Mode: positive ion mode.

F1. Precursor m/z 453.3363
453.337 = 100 "precursor", 203.179 = 73 "C15H23+", 119.085 = 59 "C9H11+", 147.117 = 47 "C11H15+", 105.070 = 42 "C8H9+", 91.054 = 38 "C7H7+", 369.242 = 32 "C24H33O3+ loss of C6H12", 181.086 = 29 "C10H13O3+", 133.101 = 28 "C10H13+", 95.085 = 26 "C7H11+"
-> Composition C30H45O3+; not identified further. tR 353 s.

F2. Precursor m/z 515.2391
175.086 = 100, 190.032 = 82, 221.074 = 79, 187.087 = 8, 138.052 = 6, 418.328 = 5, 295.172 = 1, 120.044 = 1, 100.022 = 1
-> Not annotated. tR 343 s.

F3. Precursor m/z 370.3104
370.310 = 100 "precursor", 176.107 = 23 "C11H14NO+", 143.085 = 21 "C11H11+", 145.101 = 16 "C11H13+", 158.096 = 9 "C11H12N+", 143.073 = 7 "C10H9N+•", 131.085 = 7 "C10H11+", 83.086 = 5 "C6H11+", 117.069 = 5 "C9H9+", 161.096 = 5 "C11H13O+"
-> Ion C25H40NO+, likely [M+H]+ of C25H39NO; structure open. tR 354 s.

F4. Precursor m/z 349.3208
85.076 = 100 "C4H9N2+", 349.320 = 21 "precursor", 289.237 = 2, 95.085 = 2, 317.230 = 2, 81.070 = 2, 253.920 = 2, 85.102 = 1, 105.070 = 1, 97.102 = 1
-> Ion formula probably C22H41N2O+. tR 341 s.
Ranked candidates: N-pyrrolidin-1-yloctadeca-9,12-dienamide, CCCCCC=CCC=CCCCCCCCC(=O)NN1CCCC1 as [M+H]+ 0.12 | 12-hydroxy-N-pyrrolidin-1-yloctadec-9-enamide, CCCCCCC(O)CC=CCCCCCCCC(=O)NN1CCCC1 as [M+H-H2O]+ 0.04 | not listed 0.84

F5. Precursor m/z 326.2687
212.164 = 100 "C12H22NO2+", 140.143 = 74 "C9H18N+", 326.268 = 33 "precursor", 81.070 = 30 "C6H9+", 180.138 = 23 "C11H18NO+", 191.035 = 14, 172.042 = 13, 173.045 = 12, 190.032 = 9, 146.027 = 9
-> Ion formula probably C19H36NO3+. tR 353 s.

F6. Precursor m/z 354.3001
240.195 = 100 "C14H26NO2+", 140.143 = 81 "C9H18N+", 354.300 = 47 "precursor", 208.170 = 23 "C13H22NO+", 81.070 = 22 "C6H9+", 103.075 = 6 "C5H11O2+", 95.085 = 4, 107.086 = 3, 93.070 = 3, 200.186 = 3
-> Ion C21H40NO3+, likely [M+H]+ of C21H39NO3; structure open. tR 364 s.

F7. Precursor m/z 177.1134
177.113 = 100 "precursor", 136.087 = 22 "C7H10N3+ loss of C2H3N", 137.094 = 8 "C7H11N3+•", 154.097 = 7, 135.091 = 5 "C8H11N2+ loss of CH2N2", 160.087 = 4 "C9H10N3+ loss of NH3", 95.060 = 3 "C5H7N2+ loss of C4H6N2", 134.071 = 3 "C7H8N3+ loss of C2H5N", 150.102 = 2 "C8H12N3+ loss of HCN", 118.065 = 2 "C8H8N+ loss of CH5N3"
-> Composition C9H13N4+; not identified further. tR 462 s.

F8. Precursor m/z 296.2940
296.294 = 100 "precursor", 100.076 = 44 "C5H10NO+", 83.073 = 13, 82.065 = 4 "C5H8N+", 254.284 = 4 "C17H36N+ loss of C2H2O", 85.101 = 4 "C6H13+", 114.092 = 1, 264.269 = 1
-> Ion C19H38NO+, likely [M+H]+ of C19H37NO; structure open. tR 344 s.

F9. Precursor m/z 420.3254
195.117 = 100 "C15H15+", 420.326 = 59 "precursor", 167.085 = 48 "C13H11+", 180.093 = 22 "C14H12+•", 402.315 = 19 "C29H40N+ loss of H2O", 193.101 = 19 "C15H13+", 153.070 = 18 "C12H9+", 165.070 = 18 "C13H9+", 181.101 = 11 "C14H13+", 166.077 = 10 "C13H10+•"
-> Formula only (level 4): ion C29H42NO+; adduct uncertain. tR 336 s.

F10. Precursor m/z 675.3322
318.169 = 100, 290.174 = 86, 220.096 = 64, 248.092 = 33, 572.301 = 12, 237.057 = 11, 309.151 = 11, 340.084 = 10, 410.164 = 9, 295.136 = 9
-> No confident match or formula. tR 333 s.

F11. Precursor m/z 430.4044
430.404 = 100 "precursor", 81.070 = 28 "C6H9+", 306.279 = 27 "C20H36NO+", 95.085 = 18 "C7H11+", 109.101 = 12 "C8H13+", 121.101 = 10 "C9H13+", 107.085 = 8 "C8H11+", 93.070 = 7 "C7H9+", 304.299 = 6 "C21H38N+", 112.076 = 6 "C6H10NO+"
-> Ion C29H52NO+, likely [M+H]+ of C29H51NO; structure open. tR 387 s.

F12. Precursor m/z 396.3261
396.326 = 100 "precursor", 169.101 = 47 "C13H13+", 141.070 = 32 "C11H9+", 350.284 = 23 "C25H36N+ loss of C2H6O", 129.070 = 21 "C10H9+", 167.085 = 20 "C13H11+", 155.085 = 18 "C12H11+", 143.085 = 17 "C11H11+", 197.132 = 17 "C15H17+", 378.316 = 14 "C27H40N+ loss of H2O"
-> Ion formula probably C27H42NO+. tR 358 s.

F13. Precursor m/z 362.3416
362.341 = 100 "precursor", 306.278 = 16 "C20H36NO+ loss of C4H8", 109.101 = 15 "C8H13+", 107.085 = 14 "C8H11+", 81.070 = 13 "C6H9+", 93.070 = 11 "C7H9+", 278.247 = 9 "C18H32NO+ loss of C6H12", 83.086 = 8 "C6H11+", 304.299 = 7 "C21H38N+ loss of C3H6O", 135.117 = 6 "C10H15+"
-> Composition C24H44NO+; not identified further. tR 350 s.

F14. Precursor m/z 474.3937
249.185 = 100 "C16H25O2+", 165.091 = 13 "C10H13O2+", 221.154 = 13 "C14H21O2+", 137.060 = 8 "C8H9O2+"
-> Composition C30H52NO3+; not identified further. tR 354 s.

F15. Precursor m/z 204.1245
204.124 = 100 "precursor", 122.071 = 36 "C6H8N3+ loss of C4H6N2", 187.098 = 18 "C10H11N4+ loss of NH3", 163.098 = 17 "C8H11N4+ loss of C2H3N", 162.102 = 12 "C9H12N3+ loss of CH2N2", 146.071 = 9 "C8H8N3+ loss of C2H6N2", 186.102 = 5, 187.123 = 4, 145.076 = 3 "C9H9N2+ loss of CH5N3", 163.086 = 3
-> Composition C10H14N5+; not identified further. tR 463 s.

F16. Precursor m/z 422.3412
195.117 = 100 "C15H15+", 422.341 = 61 "precursor", 167.085 = 52 "C13H11+", 180.093 = 25 "C14H12+•", 165.070 = 24 "C13H9+", 193.101 = 24 "C15H13+", 404.331 = 22 "C29H42N+ loss of H2O", 153.070 = 21 "C12H9+", 181.101 = 11 "C14H13+", 166.077 = 10 "C13H10+•"
-> Composition C29H44NO+; not identified further. tR 345 s.

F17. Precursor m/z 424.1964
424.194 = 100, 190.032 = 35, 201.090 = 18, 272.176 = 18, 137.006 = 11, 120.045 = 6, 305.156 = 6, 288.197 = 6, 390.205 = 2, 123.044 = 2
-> Not annotated. tR 341 s.

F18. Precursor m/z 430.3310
430.330 = 100 "precursor", 412.320 = 30 "C27H42NO2+ loss of H2O", 384.327 = 23 "C26H42NO+ loss of CH2O2", 83.086 = 16 "C6H11+", 250.189 = 15, 129.070 = 8 "C10H9+", 155.086 = 8 "C12H11+", 172.111 = 8 "C12H14N+", 249.185 = 8 "C16H25O2+", 81.070 = 6 "C6H9+"
-> Composition C27H44NO3+; not identified further. tR 332 s.

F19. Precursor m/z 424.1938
424.194 = 100 "precursor", 190.032 = 40 "C10H8NOS+", 272.177 = 20 "C18H24O2+•", 201.091 = 18 "C13H13O2+", 120.044 = 10 "C7H6NO+", 137.005 = 10 "C7H5OS+", 288.195 = 7 "C18H26NO2+", 305.157 = 6 "C18H25O2S+", 390.206 = 6 "C25H28NO3+ loss of H2S", 271.170 = 3 "C18H23O2+"
-> Level 4: C25H29NO3S | [M+H]+. tR 369 s.

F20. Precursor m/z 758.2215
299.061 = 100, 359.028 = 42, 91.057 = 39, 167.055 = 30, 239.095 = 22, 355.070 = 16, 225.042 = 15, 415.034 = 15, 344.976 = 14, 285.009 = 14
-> Unknown. tR 374 s.

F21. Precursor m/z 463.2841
223.112 = 100 "C16H15O+", 205.101 = 50 "C16H13+", 165.091 = 50 "C10H13O2+", 427.262 = 44 "C30H35O2+ loss of 2 H2O", 181.101 = 29 "C14H13+", 261.184 = 26 "C17H25O2+", 153.070 = 25 "C12H9+", 183.080 = 21 "C13H11O+", 169.101 = 20 "C13H13+", 155.086 = 18 "C12H11+"
-> Ion formula probably C30H39O4+. tR 334 s.

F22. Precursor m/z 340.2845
226.180 = 100 "C13H24NO2+", 140.143 = 89 "C9H18N+", 340.284 = 73 "precursor", 208.169 = 35 "C13H22NO+", 81.070 = 22 "C6H9+", 123.117 = 8 "C9H15+", 322.273 = 7 "C20H36NO2+ loss of H2O", 95.085 = 4, 304.263 = 3, 305.247 = 3
-> Composition C20H38NO3+; not identified further. tR 347 s.

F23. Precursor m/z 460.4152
249.185 = 100 "C16H25O2+", 212.237 = 13 "C14H30N+", 221.153 = 12 "C14H21O2+", 165.091 = 11 "C10H13O2+", 137.059 = 7 "C8H9O2+", 227.164 = 3, 120.044 = 3, 153.127 = 1, 83.086 = 1
-> Ion C30H54NO2+; neutral C30H53NO2, RDBE 5; structure open. tR 342 s.

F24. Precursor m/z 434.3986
249.185 = 100 "C16H25O2+", 221.153 = 12 "C14H21O2+", 165.091 = 12 "C10H13O2+", 186.221 = 7 "C12H28N+", 137.060 = 7 "C8H9O2+"
-> Composition C28H52NO2+; not identified further. tR 331 s.

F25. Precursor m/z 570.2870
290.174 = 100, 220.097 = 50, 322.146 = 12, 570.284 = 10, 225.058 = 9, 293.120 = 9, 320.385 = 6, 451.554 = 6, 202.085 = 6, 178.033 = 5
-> No annotation. tR 343 s.

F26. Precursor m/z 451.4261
226.216 = 100 "C14H28NO+", 224.200 = 23 "C14H26NO+", 207.198 = 21, 122.096 = 18 "C8H12N+", 95.085 = 12 "C7H11+", 81.070 = 11 "C6H9+", 451.428 = 10 "precursor", 228.233 = 10 "C14H30NO+", 109.101 = 9 "C8H13+", 226.238 = 4
-> Ion C28H55N2O2+. It halves on fragmentation, so it may be [2M+H]+ of C14H27NO. tR 368 s.

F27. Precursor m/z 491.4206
98.024 = 100 "C4H4NO2+", 95.085 = 59 "C7H11+", 308.222 = 49 "C18H30NO3+", 80.013 = 34 "C4H2NO+", 81.070 = 33 "C6H9+", 109.101 = 33 "C8H13+", 123.116 = 21 "C9H15+", 97.101 = 17 "C7H13+", 111.117 = 15 "C8H15+", 83.086 = 13 "C6H11+"
-> Best formula C30H54N2O3 as [M+H]+; not identified further. tR 375 s.

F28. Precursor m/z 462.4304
249.184 = 100 "C16H25O2+", 221.153 = 38 "C14H21O2+", 277.216 = 13 "C18H29O2+", 137.060 = 11 "C8H9O2+", 214.253 = 10 "C14H32N+", 165.091 = 9 "C10H13O2+", 90.976 = 4, 193.121 = 2, 158.964 = 1
-> Ion formula probably C30H56NO2+. tR 460 s.

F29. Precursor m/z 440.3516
195.117 = 100 "C15H15+", 167.085 = 66 "C13H11+", 422.342 = 62 "C29H44NO+ loss of H2O", 404.330 = 30 "C29H42N+ loss of 2 H2O", 180.093 = 29 "C14H12+•", 193.101 = 29 "C15H13+", 165.070 = 29 "C13H9+", 181.101 = 25 "C14H13+", 153.070 = 22 "C12H9+", 143.086 = 19 "C11H11+"
-> Ion formula probably C29H46NO2+. tR 345 s.

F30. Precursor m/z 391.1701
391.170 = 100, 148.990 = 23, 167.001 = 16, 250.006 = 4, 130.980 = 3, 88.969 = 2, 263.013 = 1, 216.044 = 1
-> No annotation. tR 334 s.

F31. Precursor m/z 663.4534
495.265 = 100 "C30H40O4P+", 439.203 = 60 "C26H32O4P+", 551.327 = 49 "C34H48O4P+", 383.140 = 36 "C22H24O4P+", 607.389 = 30 "C38H56O4P+ loss of C4H8", 327.077 = 25, 663.448 = 8 "precursor", 439.261 = 3, 611.602 = 2, 503.200 = 2
-> Level 2: Tris(2,4-di-tert-butylphenyl)phosphate | C42H63O4P | [M+H]+ | CC(C)(C)c1ccc(OP(=O)(Oc2ccc(C(C)(C)C)cc2C(C)(C)C)Oc2ccc(C(C)(C)C)cc2C(C)(C)C)c(C(C)(C)C)c1 Isomers are not excluded. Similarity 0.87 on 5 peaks. tR 453 s.

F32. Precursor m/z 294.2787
294.278 = 100 "precursor", 100.076 = 33 "C5H10NO+", 83.073 = 10, 83.086 = 8 "C6H11+", 97.101 = 3 "C7H13+", 87.044 = 3, 252.268 = 3 "C17H34N+ loss of C2H2O", 82.065 = 2 "C5H8N+", 115.112 = 1, 111.117 = 1
-> Ion formula probably C19H36NO+. tR 331 s.

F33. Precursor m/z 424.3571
424.357 = 100 "precursor", 169.101 = 62 "C13H13+", 141.070 = 41 "C11H9+", 378.315 = 35 "C27H40N+ loss of C2H6O", 167.085 = 24 "C13H11+", 195.117 = 23 "C15H15+", 143.085 = 23 "C11H11+", 155.085 = 22 "C12H11+", 129.070 = 21 "C10H9+", 406.347 = 21 "C29H44N+ loss of H2O"
-> Ion formula probably C29H46NO+. tR 381 s.

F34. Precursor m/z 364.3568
364.357 = 100 "precursor", 107.085 = 76 "C8H11+", 81.070 = 63 "C6H9+", 306.315 = 51 "C21H40N+ loss of C3H6O", 93.070 = 49 "C7H9+", 109.101 = 25 "C8H13+", 135.116 = 21 "C10H15+", 110.096 = 20 "C7H12N+", 95.085 = 9 "C7H11+", 137.133 = 7 "C10H17+"
-> Ion formula probably C24H46NO+. tR 378 s.

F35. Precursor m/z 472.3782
249.185 = 100 "C16H25O2+", 221.153 = 12 "C14H21O2+", 165.091 = 12 "C10H13O2+", 137.060 = 8 "C8H9O2+"
-> Composition C30H50NO3+; not identified further. tR 348 s.

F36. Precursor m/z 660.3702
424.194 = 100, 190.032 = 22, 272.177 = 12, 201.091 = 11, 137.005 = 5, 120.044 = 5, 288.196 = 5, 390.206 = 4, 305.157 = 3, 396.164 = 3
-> No annotation. tR 342 s.

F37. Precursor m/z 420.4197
420.419 = 100 "precursor", 83.086 = 13 "C6H11+", 97.101 = 9 "C7H13+", 95.085 = 6 "C7H11+", 226.216 = 5 "C14H28NO+", 81.070 = 5 "C6H9+", 109.101 = 4 "C8H13+", 278.283 = 4 "C19H36N+", 292.299 = 3 "C20H38N+", 402.408 = 2 "C28H52N+ loss of H2O"
-> Ion formula probably C28H54NO+. tR 421 s.

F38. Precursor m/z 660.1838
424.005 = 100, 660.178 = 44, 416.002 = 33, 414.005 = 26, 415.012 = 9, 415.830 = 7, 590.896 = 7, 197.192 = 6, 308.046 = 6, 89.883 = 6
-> Not annotated. tR 356 s.

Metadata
Organism or sample type: Pseudomonas
Mass spectrometer: Q Exactive
Dataset: Fractions Pseudomonas
Tags: Bioactivity guided fractionation
